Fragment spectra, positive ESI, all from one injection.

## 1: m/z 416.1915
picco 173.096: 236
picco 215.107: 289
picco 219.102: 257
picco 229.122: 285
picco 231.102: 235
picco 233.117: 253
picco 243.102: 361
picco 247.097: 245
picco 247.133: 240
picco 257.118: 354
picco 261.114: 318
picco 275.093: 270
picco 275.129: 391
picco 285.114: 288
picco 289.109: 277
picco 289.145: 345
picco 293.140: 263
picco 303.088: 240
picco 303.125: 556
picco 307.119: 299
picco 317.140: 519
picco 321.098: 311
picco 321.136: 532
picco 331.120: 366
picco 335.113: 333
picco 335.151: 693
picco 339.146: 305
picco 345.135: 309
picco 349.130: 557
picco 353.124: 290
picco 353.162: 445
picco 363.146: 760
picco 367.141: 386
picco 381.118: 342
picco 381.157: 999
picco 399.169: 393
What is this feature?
C19H30NO9+; most likely C19H26O9 as [M+NH4]+. No structure assigned. Estimated probability 0.98. Retention time: 5.3 min.
Fragment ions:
381.157 C19H25O8+ (loss of H2O + NH3)
363.146 C19H23O7+ (loss of 2 H2O + NH3)
353.162 C18H25O7+ (loss of CH5NO2)
353.124 C17H21O8+ (loss of C2H9NO)
349.130 C18H21O7+ (loss of CH9NO2)
345.135 C19H21O6+ (loss of H9NO3)
339.146 C17H23O7+ (loss of C2H7NO2)
335.151 C18H23O6+ (loss of CH7NO3)
335.113 C17H19O7+ (loss of C2H11NO2)
331.120 C18H19O6+ (loss of CH11NO3)
321.098 C16H17O7+ (loss of C3H13NO2)
317.140 C18H21O5+ (loss of CH9NO4)
307.119 C16H19O6+
303.125 C17H19O5+
303.088 C16H15O6+
293.140 C16H21O5+
289.145 C17H21O4+
289.109 C16H17O5+
285.114 C17H17O4+
275.129 C16H19O4+
257.118 C16H17O3+
247.133 C15H19O3+
233.117 C14H17O3+
219.102 C13H15O3+
215.107 C14H15O2+

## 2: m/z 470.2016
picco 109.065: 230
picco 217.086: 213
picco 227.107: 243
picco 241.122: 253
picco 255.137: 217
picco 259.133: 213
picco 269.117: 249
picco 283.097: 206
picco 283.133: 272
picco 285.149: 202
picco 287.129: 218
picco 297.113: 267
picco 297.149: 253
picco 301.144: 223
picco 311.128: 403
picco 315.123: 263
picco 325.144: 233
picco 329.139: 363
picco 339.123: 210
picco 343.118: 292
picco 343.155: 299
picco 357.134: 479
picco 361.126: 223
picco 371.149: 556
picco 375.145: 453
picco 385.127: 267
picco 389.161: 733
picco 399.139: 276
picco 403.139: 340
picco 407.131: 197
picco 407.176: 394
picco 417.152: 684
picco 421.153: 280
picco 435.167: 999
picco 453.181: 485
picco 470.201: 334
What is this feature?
C22H32NO10+; most likely C22H28O10 as [M+NH4]+. No structure assigned. Estimated probability 0.93. Retention time: 5.3 min.
Fragment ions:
470.201 C22H32NO10+ (precursor)
435.167 C22H27O9+ (loss of H2O + NH3)
403.139 C21H23O8+ (loss of CH9NO2)
389.161 C21H25O7+ (loss of CH7NO3)
375.145 C20H23O7+ (loss of C2H9NO3)
371.149 C21H23O6+ (loss of CH9NO4)
357.134 C20H21O6+
343.155 C20H23O5+
339.123 C20H19O5+
329.139 C19H21O5+
325.144 C20H21O4+
311.128 C19H19O4+
301.144 C18H21O4+
297.149 C19H21O3+
287.129 C17H19O4+
285.149 C18H21O3+
259.133 C16H19O3+
227.107 C15H15O2+
217.086 C13H13O3+
109.065 C7H9O+

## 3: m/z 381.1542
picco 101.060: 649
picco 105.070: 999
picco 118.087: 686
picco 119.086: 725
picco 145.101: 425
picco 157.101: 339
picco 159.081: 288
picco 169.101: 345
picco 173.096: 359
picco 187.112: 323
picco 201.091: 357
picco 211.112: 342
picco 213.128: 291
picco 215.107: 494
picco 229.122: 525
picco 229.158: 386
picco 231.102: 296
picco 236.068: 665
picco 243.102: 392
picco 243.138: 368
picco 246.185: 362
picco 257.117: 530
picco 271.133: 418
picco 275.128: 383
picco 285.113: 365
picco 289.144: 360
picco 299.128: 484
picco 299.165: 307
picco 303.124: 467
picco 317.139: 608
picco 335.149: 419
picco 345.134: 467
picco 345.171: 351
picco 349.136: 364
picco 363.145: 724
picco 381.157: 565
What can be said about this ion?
C19H25O8+; most likely C19H24O8 as [M+H]+. No structure assigned. Estimated probability 0.96. Retention time: 5.3 min.
Fragment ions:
381.157 C19H25O8+ (precursor)
363.145 C19H23O7+ (loss of H2O)
345.134 C19H21O6+ (loss of 2 H2O)
335.149 C18H23O6+ (loss of CH2O2)
317.139 C18H21O5+ (loss of CH2O2 + H2O)
303.124 C17H19O5+ (loss of C2H6O3)
299.128 C18H19O4+ (loss of CH6O4)
289.144 C17H21O4+ (loss of C2H4O4)
285.113 C17H17O4+ (loss of C2H8O4)
275.128 C16H19O4+
271.133 C17H19O3+
257.117 C16H17O3+
243.102 C15H15O3+
236.068 C12H12O5+•
231.102 C14H15O3+
229.122 C15H17O2+
215.107 C14H15O2+
213.128 C15H17O+
211.112 C15H15O+
201.091 C13H13O2+
187.112 C13H15O+
169.101 C13H13+
159.081 C11H11O+
157.101 C12H13+
119.086 C9H11+
105.070 C8H9+
101.060 C5H9O2+

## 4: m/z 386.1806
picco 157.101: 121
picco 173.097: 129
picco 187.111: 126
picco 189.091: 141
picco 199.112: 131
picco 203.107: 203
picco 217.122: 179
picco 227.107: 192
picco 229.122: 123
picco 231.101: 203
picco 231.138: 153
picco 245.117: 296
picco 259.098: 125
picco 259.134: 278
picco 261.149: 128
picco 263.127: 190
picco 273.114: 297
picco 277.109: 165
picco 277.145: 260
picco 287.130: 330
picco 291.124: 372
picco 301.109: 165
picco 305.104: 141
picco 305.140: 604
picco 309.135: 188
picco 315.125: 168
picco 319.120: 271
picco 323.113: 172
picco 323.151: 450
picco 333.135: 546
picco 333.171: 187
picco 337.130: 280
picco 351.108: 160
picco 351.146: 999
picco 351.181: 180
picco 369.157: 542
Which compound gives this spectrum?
C18H28NO8+; most likely C18H24O8 as [M+NH4]+. No structure assigned. Estimated probability 0.99. Retention time: 5.3 min.
Fragment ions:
369.157 C18H25O8+ (loss of NH3)
351.146 C18H23O7+ (loss of H2O + NH3)
337.130 C17H21O7+ (loss of CH7NO)
333.135 C18H21O6+ (loss of 2 H2O + NH3)
323.151 C17H23O6+ (loss of CH5NO2)
323.113 C16H19O7+ (loss of C2H9NO)
319.120 C17H19O6+ (loss of CH9NO2)
315.125 C18H19O5+ (loss of H9NO3)
309.135 C16H21O6+ (loss of C2H7NO2)
305.140 C17H21O5+ (loss of CH7NO3)
305.104 C16H17O6+ (loss of C2H11NO2)
301.109 C17H17O5+ (loss of CH11NO3)
291.124 C16H19O5+ (loss of C2H9NO3)
287.130 C17H19O4+ (loss of CH9NO4)
277.145 C16H21O4+
277.109 C15H17O5+
273.114 C16H17O4+
261.149 C16H21O3+
259.134 C16H19O3+
259.098 C15H15O4+
245.117 C15H17O3+
231.138 C15H19O2+
229.122 C15H17O2+
227.107 C15H15O2+
203.107 C13H15O2+
199.112 C14H15O+
189.091 C12H13O2+
187.111 C13H15O+
157.101 C12H13+

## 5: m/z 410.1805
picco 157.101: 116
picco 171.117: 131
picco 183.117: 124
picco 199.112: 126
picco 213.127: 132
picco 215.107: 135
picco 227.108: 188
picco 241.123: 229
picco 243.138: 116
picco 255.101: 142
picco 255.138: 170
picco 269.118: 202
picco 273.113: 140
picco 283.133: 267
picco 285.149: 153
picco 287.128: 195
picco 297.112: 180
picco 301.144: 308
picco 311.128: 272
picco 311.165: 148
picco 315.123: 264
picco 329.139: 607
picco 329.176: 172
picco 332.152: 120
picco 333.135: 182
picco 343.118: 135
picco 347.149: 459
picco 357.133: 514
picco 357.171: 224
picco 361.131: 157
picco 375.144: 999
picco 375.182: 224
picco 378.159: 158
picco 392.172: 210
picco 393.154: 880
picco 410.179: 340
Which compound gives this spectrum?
Ion formula C20H28NO8+; adduct and structure open. Estimated probability 1.00. Retention time: 5.3 min.
Fragment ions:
410.179 C20H28NO8+ (precursor)
392.172 C20H26NO7+ (loss of H2O)
375.144 C20H23O7+ (loss of H2O + NH3)
343.118 C19H19O6+ (loss of CH9NO2)
333.135 C18H21O6+ (loss of C2H7NO2)
329.139 C19H21O5+ (loss of CH7NO3)
315.123 C18H19O5+ (loss of C2H9NO3)
311.128 C19H19O4+ (loss of CH9NO4)
301.144 C18H21O4+
297.112 C18H17O4+
287.128 C17H19O4+
285.149 C18H21O3+
283.133 C18H19O3+
273.113 C16H17O4+
269.118 C17H17O3+
255.138 C17H19O2+
243.138 C16H19O2+
241.123 C16H17O2+
227.108 C15H15O2+
215.107 C14H15O2+
199.112 C14H15O+
183.117 C14H15+
171.117 C13H15+
157.101 C12H13+

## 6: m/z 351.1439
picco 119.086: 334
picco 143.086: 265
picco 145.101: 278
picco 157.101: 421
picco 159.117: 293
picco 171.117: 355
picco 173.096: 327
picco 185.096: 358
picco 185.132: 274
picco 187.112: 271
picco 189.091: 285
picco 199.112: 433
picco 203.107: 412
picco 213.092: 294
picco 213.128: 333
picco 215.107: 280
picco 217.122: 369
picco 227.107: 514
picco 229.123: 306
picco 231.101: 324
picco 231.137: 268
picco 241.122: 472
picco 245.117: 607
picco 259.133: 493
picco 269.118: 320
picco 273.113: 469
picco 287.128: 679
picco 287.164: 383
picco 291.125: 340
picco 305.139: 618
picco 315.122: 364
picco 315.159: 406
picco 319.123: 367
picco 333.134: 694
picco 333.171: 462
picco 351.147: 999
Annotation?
C18H23O7+; most likely C18H22O7 as [M+H]+. No structure assigned. Estimated probability 0.94. Retention time: 5.5 min.
Fragment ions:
351.147 C18H23O7+ (precursor)
333.134 C18H21O6+ (loss of H2O)
305.139 C17H21O5+ (loss of CH2O2)
291.125 C16H19O5+ (loss of C2H4O2)
287.128 C17H19O4+ (loss of CH2O2 + H2O)
273.113 C16H17O4+ (loss of C2H6O3)
269.118 C17H17O3+ (loss of CH6O4)
241.122 C16H17O2+
229.123 C15H17O2+
227.107 C15H15O2+
215.107 C14H15O2+
213.128 C15H17O+
213.092 C14H13O2+
203.107 C13H15O2+
199.112 C14H15O+
189.091 C12H13O2+
187.112 C13H15O+
185.132 C14H17+
185.096 C13H13O+
171.117 C13H15+
159.117 C12H15+
157.101 C12H13+
143.086 C11H11+
119.086 C9H11+

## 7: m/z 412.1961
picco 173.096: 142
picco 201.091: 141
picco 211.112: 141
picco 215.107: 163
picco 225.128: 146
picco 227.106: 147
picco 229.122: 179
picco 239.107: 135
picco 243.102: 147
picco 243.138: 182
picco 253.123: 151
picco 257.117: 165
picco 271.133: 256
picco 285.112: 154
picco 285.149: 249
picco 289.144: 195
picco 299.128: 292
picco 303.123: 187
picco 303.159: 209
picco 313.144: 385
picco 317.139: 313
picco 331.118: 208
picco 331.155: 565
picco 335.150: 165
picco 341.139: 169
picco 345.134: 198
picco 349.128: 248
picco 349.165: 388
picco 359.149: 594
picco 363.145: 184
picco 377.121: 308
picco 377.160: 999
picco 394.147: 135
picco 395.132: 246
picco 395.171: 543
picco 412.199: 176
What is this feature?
C20H30NO8+; most likely C20H26O8 as [M+NH4]+. No structure assigned. Estimated probability 0.98. Retention time: 5.5 min.
Fragment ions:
412.199 C20H30NO8+ (precursor)
395.171 C20H27O8+ (loss of NH3)
377.160 C20H25O7+ (loss of H2O + NH3)
363.145 C19H23O7+ (loss of CH7NO)
359.149 C20H23O6+ (loss of 2 H2O + NH3)
349.165 C19H25O6+ (loss of CH5NO2)
345.134 C19H21O6+ (loss of CH9NO2)
341.139 C20H21O5+ (loss of H9NO3)
335.150 C18H23O6+ (loss of C2H7NO2)
331.155 C19H23O5+ (loss of CH7NO3)
317.139 C18H21O5+ (loss of C2H9NO3)
313.144 C19H21O4+ (loss of CH9NO4)
303.159 C18H23O4+
303.123 C17H19O5+
299.128 C18H19O4+
289.144 C17H21O4+
285.149 C18H21O3+
285.112 C17H17O4+
271.133 C17H19O3+
253.123 C17H17O2+
229.122 C15H17O2+
225.128 C16H17O+
215.107 C14H15O2+
211.112 C15H15O+
201.091 C13H13O2+

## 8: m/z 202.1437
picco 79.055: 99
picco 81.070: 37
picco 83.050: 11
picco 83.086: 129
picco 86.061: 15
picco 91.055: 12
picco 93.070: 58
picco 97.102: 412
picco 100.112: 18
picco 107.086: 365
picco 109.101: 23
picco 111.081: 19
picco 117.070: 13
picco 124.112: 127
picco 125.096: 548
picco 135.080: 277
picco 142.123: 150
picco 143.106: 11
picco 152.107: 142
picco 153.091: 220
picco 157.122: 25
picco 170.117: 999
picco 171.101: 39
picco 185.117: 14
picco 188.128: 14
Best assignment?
C10H20NO3+; most likely C10H19NO3 as [M+H]+. No structure assigned. Class: Fatty Acyls. Estimated probability 0.99. Retention time: 5.5 min.
Fragment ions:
170.117 C9H16NO2+ (loss of CH4O)
153.091 C9H13O2+ (loss of CH7NO)
152.107 C9H14NO+ (loss of CH6O2)
142.123 C8H16NO+ (loss of C2H4O2)
135.080 C9H11O+ (loss of CH9NO2)
125.096 C8H13O+ (loss of C2H7NO2)
124.112 C8H14N+ (loss of C2H6O3)
107.086 C8H11+ (loss of C2H9NO3)
97.102 C7H13+
93.070 C7H9+
83.086 C6H11+
79.055 C6H7+
Ranked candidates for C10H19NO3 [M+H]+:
methyl 9-amino-9-oxononanoate, COC(=O)CCCCCCCC(N)=O: 42%
10-amino-10-oxodecanoic acid, NC(=O)CCCCCCCCC(=O)O: 3%
8-amino-3,6-dimethyl-8-oxooctanoic acid, CC(CCC(C)CC(=O)O)CC(N)=O: 3%
something else: 52%

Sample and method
Source given for the study: environmental samples
Acquired on: Q Exactive
Preparation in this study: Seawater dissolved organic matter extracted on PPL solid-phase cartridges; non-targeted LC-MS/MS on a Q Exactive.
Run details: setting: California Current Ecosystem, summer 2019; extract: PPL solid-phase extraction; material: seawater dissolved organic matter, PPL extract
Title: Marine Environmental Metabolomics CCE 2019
